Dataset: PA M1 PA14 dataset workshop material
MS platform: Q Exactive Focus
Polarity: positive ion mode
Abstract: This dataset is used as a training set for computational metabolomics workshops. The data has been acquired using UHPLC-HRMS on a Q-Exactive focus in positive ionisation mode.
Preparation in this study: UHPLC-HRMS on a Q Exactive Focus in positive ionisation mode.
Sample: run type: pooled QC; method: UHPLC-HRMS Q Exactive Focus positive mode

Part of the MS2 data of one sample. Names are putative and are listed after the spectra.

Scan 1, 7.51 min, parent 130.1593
57.071;128 C4H9+ (loss of C4H11N)
59.061;45
62.983;7
70.066;28
72.082;154 C4H10N+ (loss of C4H10)
74.097;210 C4H12N+ (loss of C4H8)
84.081;7
86.061;7
86.072;18
87.092;21
88.076;6
88.113;6
96.081;17
98.072;7
112.051;7
113.071;23
113.108;20
130.159;999 precursor
Scan 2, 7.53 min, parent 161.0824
66.034;17
68.050;28
79.030;176 C4H3N2+ (loss of C4H6N2)
93.045;155 C5H5N2+ (loss of C3H4N2)
95.061;20
100.076;29
120.056;821 C6H6N3+ (loss of C2H3N)
121.064;614 C6H7N3+•
122.071;18
134.071;118 C7H8N3+ (loss of HCN)
138.066;84
161.082;999 precursor
Scan 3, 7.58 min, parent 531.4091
55.019;27
57.071;259
69.071;45
71.086;262 C5H11+
73.029;265 C3H5O2+
77.006;72 C2H5OS+
83.086;46 C6H11+
85.102;170 C6H13+
97.102;65 C7H13+
99.117;25 C7H15+
105.001;999 C3H5O2S+
111.117;74 C8H15+
123.011;88 C3H7O3S+
273.188;74 C15H29O2S+
291.198;72
345.210;107 C18H33O4S+
383.163;27
531.408;225 precursor

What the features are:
1 (130.1593): Ion formula C8H20N+; adduct and structure open. Class: Organonitrogen compounds.
2 (161.0824): Ion formula C8H9N4+; adduct and structure open.
3 (531.4091): Level 3: C30H58O5S | [M+H]+ | CCCCCCCCCCCCOC(=O)CCSCCC(=O)OCCCCCCC(O)CCCCC or isomer The spectrum does not place double bonds or branches.
